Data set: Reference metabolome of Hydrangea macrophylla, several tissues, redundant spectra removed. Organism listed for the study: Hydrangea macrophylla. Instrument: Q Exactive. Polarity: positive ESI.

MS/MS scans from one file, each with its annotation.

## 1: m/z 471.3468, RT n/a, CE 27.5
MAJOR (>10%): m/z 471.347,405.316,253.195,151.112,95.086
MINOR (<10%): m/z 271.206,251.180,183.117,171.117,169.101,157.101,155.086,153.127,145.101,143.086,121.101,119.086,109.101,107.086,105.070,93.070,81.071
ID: The ion is C30H47O4+.
Assigned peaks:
  471.347: C30H47O4+ precursor
  405.316: C29H41O+ loss of CH6O3
  271.206: C19H27O+
  253.195: C19H25+
  251.180: C19H23+
  183.117: C14H15+
  171.117: C13H15+
  169.101: C13H13+
  157.101: C12H13+
  155.086: C12H11+
  153.127: C10H17O+
  151.112: C10H15O+
  145.101: C11H13+
  143.086: C11H11+
  121.101: C9H13+
  119.086: C9H11+
  109.101: C8H13+
  107.086: C8H11+
  105.070: C8H9+
  95.086: C7H11+
  93.070: C7H9+
  81.071: C6H9+

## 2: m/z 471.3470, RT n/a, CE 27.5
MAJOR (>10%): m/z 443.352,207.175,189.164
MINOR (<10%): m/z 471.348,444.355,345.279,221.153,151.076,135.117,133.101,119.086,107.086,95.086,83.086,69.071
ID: The ion is C30H47O4+.
Assigned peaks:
  471.348: C30H47O4+ precursor
  443.352: C29H47O3+ loss of CO
  345.279: C23H37O2+
  221.153: C14H21O2+
  207.175: C14H23O+
  189.164: C14H21+
  151.076: C9H11O2+
  135.117: C10H15+
  133.101: C10H13+
  119.086: C9H11+
  107.086: C8H11+
  95.086: C7H11+
  83.086: C6H11+
  69.071: C5H9+

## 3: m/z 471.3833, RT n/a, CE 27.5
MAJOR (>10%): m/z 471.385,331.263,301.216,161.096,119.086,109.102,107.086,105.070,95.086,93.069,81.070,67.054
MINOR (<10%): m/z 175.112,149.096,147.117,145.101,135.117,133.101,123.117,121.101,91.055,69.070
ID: The ion is C31H51O3+.
Assigned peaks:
  471.385: C31H51O3+ precursor
  331.263: C22H35O2+
  301.216: C20H29O2+
  175.112: C12H15O+
  161.096: C11H13O+
  149.096: C10H13O+
  147.117: C11H15+
  145.101: C11H13+
  135.117: C10H15+
  133.101: C10H13+
  123.117: C9H15+
  121.101: C9H13+
  119.086: C9H11+
  109.102: C8H13+
  107.086: C8H11+
  105.070: C8H9+
  95.086: C7H11+
  93.069: C7H9+
  91.055: C7H7+
  81.070: C6H9+
  69.070: C5H9+
  67.054: C5H7+

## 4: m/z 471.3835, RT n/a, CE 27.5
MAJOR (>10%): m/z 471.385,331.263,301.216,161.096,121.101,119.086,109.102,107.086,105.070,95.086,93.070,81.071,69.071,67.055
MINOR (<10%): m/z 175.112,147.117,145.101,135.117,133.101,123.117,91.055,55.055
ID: The ion is C31H51O3+.
Assigned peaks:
  471.385: C31H51O3+ precursor
  331.263: C22H35O2+
  301.216: C20H29O2+
  175.112: C12H15O+
  161.096: C11H13O+
  147.117: C11H15+
  145.101: C11H13+
  135.117: C10H15+
  133.101: C10H13+
  123.117: C9H15+
  121.101: C9H13+
  119.086: C9H11+
  109.102: C8H13+
  107.086: C8H11+
  105.070: C8H9+
  95.086: C7H11+
  93.070: C7H9+
  91.055: C7H7+
  81.071: C6H9+
  69.071: C5H9+
  67.055: C5H7+
  55.055: C4H7+

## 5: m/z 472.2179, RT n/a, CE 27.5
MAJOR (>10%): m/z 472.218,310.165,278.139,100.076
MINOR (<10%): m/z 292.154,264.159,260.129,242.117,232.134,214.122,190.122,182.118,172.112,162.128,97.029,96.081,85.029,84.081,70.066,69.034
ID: Ion formula probably C22H34NO10+.
Assigned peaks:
  472.218: C22H34NO10+ precursor
  310.165: C16H24NO5+
  292.154: C16H22NO4+
  278.139: C15H20NO4+
  264.159: C15H22NO3+
  260.129: C15H18NO3+
  242.117: C15H16NO2+
  232.134: C14H18NO2+
  214.122: C14H16NO+
  190.122: C12H16NO+
  182.118: C10H16NO2+
  172.112: C12H14N+
  162.128: C11H16N+
  100.076: C5H10NO+
  97.029: C5H5O2+
  96.081: C6H10N+
  85.029: C4H5O2+
  84.081: C5H10N+
  70.066: C4H8N+
  69.034: C4H5O+

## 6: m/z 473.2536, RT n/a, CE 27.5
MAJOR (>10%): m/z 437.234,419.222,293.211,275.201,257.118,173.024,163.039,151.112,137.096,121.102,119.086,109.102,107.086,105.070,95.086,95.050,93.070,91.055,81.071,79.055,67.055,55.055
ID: The ion is C27H37O7+.
Assigned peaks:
  437.234: C27H33O5+ loss of 2 H2O
  419.222: C27H31O4+ loss of 3 H2O
  293.211: C18H29O3+
  275.201: C18H27O2+
  257.118: C16H17O3+
  163.039: C9H7O3+
  151.112: C10H15O+
  137.096: C9H13O+
  121.102: C9H13+
  119.086: C9H11+
  109.102: C8H13+
  107.086: C8H11+
  105.070: C8H9+
  95.086: C7H11+
  95.050: C6H7O+
  93.070: C7H9+
  91.055: C7H7+
  81.071: C6H9+
  79.055: C6H7+
  67.055: C5H7+
  55.055: C4H7+

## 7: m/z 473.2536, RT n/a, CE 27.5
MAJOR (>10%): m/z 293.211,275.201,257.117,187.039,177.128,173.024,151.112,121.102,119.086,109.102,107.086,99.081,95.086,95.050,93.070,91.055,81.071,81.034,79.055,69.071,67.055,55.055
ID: The ion is C27H37O7+.
Assigned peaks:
  293.211: C18H29O3+
  275.201: C18H27O2+
  257.117: C16H17O3+
  187.039: C11H7O3+
  177.128: C12H17O+
  151.112: C10H15O+
  121.102: C9H13+
  119.086: C9H11+
  109.102: C8H13+
  107.086: C8H11+
  99.081: C6H11O+
  95.086: C7H11+
  95.050: C6H7O+
  93.070: C7H9+
  91.055: C7H7+
  81.071: C6H9+
  81.034: C5H5O+
  79.055: C6H7+
  69.071: C5H9+
  67.055: C5H7+
  55.055: C4H7+

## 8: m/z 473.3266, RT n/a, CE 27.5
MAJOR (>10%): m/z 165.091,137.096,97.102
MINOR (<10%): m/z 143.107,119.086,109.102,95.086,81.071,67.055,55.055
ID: The ion is C29H45O5+. Class: Prenol lipids.
Assigned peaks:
  165.091: C10H13O2+
  143.107: C8H15O2+
  137.096: C9H13O+
  119.086: C9H11+
  109.102: C8H13+
  97.102: C7H13+
  95.086: C7H11+
  81.071: C6H9+
  67.055: C5H7+
  55.055: C4H7+

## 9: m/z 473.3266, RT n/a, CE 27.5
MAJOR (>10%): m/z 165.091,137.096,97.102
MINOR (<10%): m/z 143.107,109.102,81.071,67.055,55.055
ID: The ion is C29H45O5+.
Assigned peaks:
  165.091: C10H13O2+
  143.107: C8H15O2+
  137.096: C9H13O+
  109.102: C8H13+
  97.102: C7H13+
  81.071: C6H9+
  67.055: C5H7+
  55.055: C4H7+

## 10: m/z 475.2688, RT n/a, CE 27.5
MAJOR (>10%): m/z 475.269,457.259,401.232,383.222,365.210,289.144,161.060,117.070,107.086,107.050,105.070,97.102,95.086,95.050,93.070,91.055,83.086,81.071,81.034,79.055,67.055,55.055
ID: The ion is C27H39O7+.
Assigned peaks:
  475.269: C27H39O7+ precursor
  457.259: C27H37O6+ loss of H2O
  401.232: C24H33O5+ loss of C3H6O2
  383.222: C24H31O4+ loss of C3H8O3
  289.144: C17H21O4+
  161.060: C10H9O2+
  117.070: C9H9+
  107.086: C8H11+
  107.050: C7H7O+
  105.070: C8H9+
  97.102: C7H13+
  95.086: C7H11+
  95.050: C6H7O+
  93.070: C7H9+
  91.055: C7H7+
  83.086: C6H11+
  81.071: C6H9+
  81.034: C5H5O+
  79.055: C6H7+
  67.055: C5H7+
  55.055: C4H7+

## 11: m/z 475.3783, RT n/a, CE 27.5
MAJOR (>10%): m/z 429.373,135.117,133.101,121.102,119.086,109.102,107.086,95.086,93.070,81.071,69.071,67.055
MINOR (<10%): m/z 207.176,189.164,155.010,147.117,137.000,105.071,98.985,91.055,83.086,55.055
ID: Level 3: related to the [M+H]+ ion of Ursolic acid, CC1CCC2(C(=O)O)CCC3(C)C(=CCC4C5(C)CCC(O)C(C)(C)C5CCC43C)C2C1C, with +H2O (+18.0106 Da). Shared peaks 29, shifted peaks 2. Ion formula C30H51O4+. Reads as water added: a hydrated form, or a less dehydrated ion of the same compound. The scaffold is a hypothesis.
Assigned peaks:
  429.373: C29H49O2+ loss of CH2O2
  189.164: C14H21+
  147.117: C11H15+
  135.117: C10H15+
  133.101: C10H13+
  121.102: C9H13+
  119.086: C9H11+
  109.102: C8H13+
  107.086: C8H11+
  105.071: C8H9+
  95.086: C7H11+
  93.070: C7H9+
  91.055: C7H7+
  83.086: C6H11+
  81.071: C6H9+
  69.071: C5H9+
  67.055: C5H7+
  55.055: C4H7+

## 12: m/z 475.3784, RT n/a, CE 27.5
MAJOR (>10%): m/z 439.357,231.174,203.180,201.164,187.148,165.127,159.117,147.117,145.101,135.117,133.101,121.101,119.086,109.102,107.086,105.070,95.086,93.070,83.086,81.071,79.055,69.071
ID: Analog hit: Panaxatriol | CC1(C)CCCC(C)(C2CCC3(C)C2C(O)CC2C4(C)CCC(O)C(C)(C)C4C(O)CC23C)O1 | [M+H-H2O]+ | delta +15.9949 | +O. (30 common, 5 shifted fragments) Ion formula C30H51O4+. Suggests an extra oxygen (hydroxylated or oxidized form). The link is tentative.
Assigned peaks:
  439.357: C30H47O2+ loss of 2 H2O
  231.174: C16H23O+
  203.180: C15H23+
  201.164: C15H21+
  187.148: C14H19+
  165.127: C11H17O+
  159.117: C12H15+
  147.117: C11H15+
  145.101: C11H13+
  135.117: C10H15+
  133.101: C10H13+
  121.101: C9H13+
  119.086: C9H11+
  109.102: C8H13+
  107.086: C8H11+
  105.070: C8H9+
  95.086: C7H11+
  93.070: C7H9+
  83.086: C6H11+
  81.071: C6H9+
  79.055: C6H7+
  69.071: C5H9+

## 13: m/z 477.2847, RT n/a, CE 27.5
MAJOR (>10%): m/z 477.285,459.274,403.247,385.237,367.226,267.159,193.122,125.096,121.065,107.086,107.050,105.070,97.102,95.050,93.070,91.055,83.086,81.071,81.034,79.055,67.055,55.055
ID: The ion is C27H41O7+.
Assigned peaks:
  477.285: C27H41O7+ precursor
  459.274: C27H39O6+ loss of H2O
  385.237: C24H33O4+ loss of C3H8O3
  267.159: C15H23O4+
  193.122: C12H17O2+
  125.096: C8H13O+
  121.065: C8H9O+
  107.086: C8H11+
  107.050: C7H7O+
  105.070: C8H9+
  97.102: C7H13+
  95.050: C6H7O+
  93.070: C7H9+
  91.055: C7H7+
  83.086: C6H11+
  81.071: C6H9+
  81.034: C5H5O+
  79.055: C6H7+
  67.055: C5H7+
  55.055: C4H7+

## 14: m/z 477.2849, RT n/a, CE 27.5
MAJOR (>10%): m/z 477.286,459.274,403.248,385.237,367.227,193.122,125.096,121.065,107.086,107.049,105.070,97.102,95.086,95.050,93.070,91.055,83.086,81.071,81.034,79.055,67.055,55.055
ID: The ion is C27H41O7+.
Assigned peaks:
  477.286: C27H41O7+ precursor
  459.274: C27H39O6+ loss of H2O
  403.248: C24H35O5+ loss of C3H6O2
  193.122: C12H17O2+
  125.096: C8H13O+
  121.065: C8H9O+
  107.086: C8H11+
  107.049: C7H7O+
  105.070: C8H9+
  97.102: C7H13+
  95.086: C7H11+
  95.050: C6H7O+
  93.070: C7H9+
  91.055: C7H7+
  83.086: C6H11+
  81.071: C6H9+
  81.034: C5H5O+
  79.055: C6H7+
  67.055: C5H7+
  55.055: C4H7+

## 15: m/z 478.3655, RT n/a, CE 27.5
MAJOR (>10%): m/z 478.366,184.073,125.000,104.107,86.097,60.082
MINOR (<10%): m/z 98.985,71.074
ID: The ion is C25H53NO5P+.
Assigned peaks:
  478.366: C25H53NO5P+ precursor
  184.073: C5H15NO4P+
  125.000: C2H6O4P+
  104.107: C5H14NO+
  98.985: H4O4P+
  86.097: C5H12N+
  60.082: C3H10N+

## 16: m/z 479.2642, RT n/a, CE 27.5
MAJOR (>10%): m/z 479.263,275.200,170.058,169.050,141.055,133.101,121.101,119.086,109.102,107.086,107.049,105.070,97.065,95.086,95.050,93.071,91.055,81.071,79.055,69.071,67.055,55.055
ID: The ion is C26H39O8+.
Assigned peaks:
  479.263: C26H39O8+ precursor
  275.200: C18H27O2+
  170.058: C8H10O4+•
  169.050: C8H9O4+
  141.055: C7H9O3+
  133.101: C10H13+
  121.101: C9H13+
  119.086: C9H11+
  109.102: C8H13+
  107.086: C8H11+
  107.049: C7H7O+
  105.070: C8H9+
  97.065: C6H9O+
  95.086: C7H11+
  95.050: C6H7O+
  93.071: C7H9+
  91.055: C7H7+
  81.071: C6H9+
  79.055: C6H7+
  69.071: C5H9+
  67.055: C5H7+
  55.055: C4H7+

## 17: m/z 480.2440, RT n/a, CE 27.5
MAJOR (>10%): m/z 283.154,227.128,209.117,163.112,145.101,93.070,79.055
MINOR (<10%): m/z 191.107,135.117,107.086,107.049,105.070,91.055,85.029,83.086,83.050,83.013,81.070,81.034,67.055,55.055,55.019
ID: Likely formula C21H34O11 ([M+NH4]+, ion C21H38NO11+).
Assigned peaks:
  283.154: C15H23O5+
  227.128: C12H19O4+
  209.117: C12H17O3+
  191.107: C12H15O2+
  163.112: C11H15O+
  145.101: C11H13+
  135.117: C10H15+
  107.086: C8H11+
  107.049: C7H7O+
  105.070: C8H9+
  93.070: C7H9+
  91.055: C7H7+
  85.029: C4H5O2+
  83.086: C6H11+
  83.050: C5H7O+
  83.013: C4H3O2+
  81.070: C6H9+
  81.034: C5H5O+
  79.055: C6H7+
  67.055: C5H7+
  55.055: C4H7+
  55.019: C3H3O+

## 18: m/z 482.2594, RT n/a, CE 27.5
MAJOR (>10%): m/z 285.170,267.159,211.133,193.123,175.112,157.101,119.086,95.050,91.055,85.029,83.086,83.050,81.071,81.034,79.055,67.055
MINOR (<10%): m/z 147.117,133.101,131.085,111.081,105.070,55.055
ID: Likely formula C21H36O11 ([M+NH4]+, ion C21H40NO11+).
Assigned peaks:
  285.170: C15H25O5+
  211.133: C12H19O3+
  193.123: C12H17O2+
  175.112: C12H15O+
  157.101: C12H13+
  147.117: C11H15+
  133.101: C10H13+
  131.085: C10H11+
  119.086: C9H11+
  111.081: C7H11O+
  105.070: C8H9+
  95.050: C6H7O+
  91.055: C7H7+
  85.029: C4H5O2+
  83.086: C6H11+
  83.050: C5H7O+
  81.071: C6H9+
  81.034: C5H5O+
  79.055: C6H7+
  67.055: C5H7+
  55.055: C4H7+

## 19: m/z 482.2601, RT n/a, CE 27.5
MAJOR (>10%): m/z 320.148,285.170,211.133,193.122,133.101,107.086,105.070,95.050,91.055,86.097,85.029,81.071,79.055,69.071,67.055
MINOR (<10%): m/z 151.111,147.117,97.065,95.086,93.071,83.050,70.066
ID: Likely formula C21H36O11 ([M+NH4]+, ion C21H40NO11+).
Assigned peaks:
  285.170: C15H25O5+
  211.133: C12H19O3+
  193.122: C12H17O2+
  147.117: C11H15+
  133.101: C10H13+
  107.086: C8H11+
  105.070: C8H9+
  97.065: C6H9O+
  95.086: C7H11+
  95.050: C6H7O+
  93.071: C7H9+
  91.055: C7H7+
  85.029: C4H5O2+
  83.050: C5H7O+
  81.071: C6H9+
  79.055: C6H7+
  69.071: C5H9+
  67.055: C5H7+

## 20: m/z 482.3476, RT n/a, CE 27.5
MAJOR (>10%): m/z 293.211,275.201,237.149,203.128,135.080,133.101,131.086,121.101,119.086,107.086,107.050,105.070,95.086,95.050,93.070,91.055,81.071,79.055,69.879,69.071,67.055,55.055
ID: The ion is C27H48NO6+.
Assigned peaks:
  293.211: C18H29O3+
  275.201: C18H27O2+
  237.149: C14H21O3+
  203.128: C10H19O4+
  135.080: C9H11O+
  133.101: C10H13+
  131.086: C10H11+
  121.101: C9H13+
  119.086: C9H11+
  107.086: C8H11+
  107.050: C7H7O+
  105.070: C8H9+
  95.086: C7H11+
  95.050: C6H7O+
  93.070: C7H9+
  91.055: C7H7+
  81.071: C6H9+
  79.055: C6H7+
  69.071: C5H9+
  67.055: C5H7+
  55.055: C4H7+
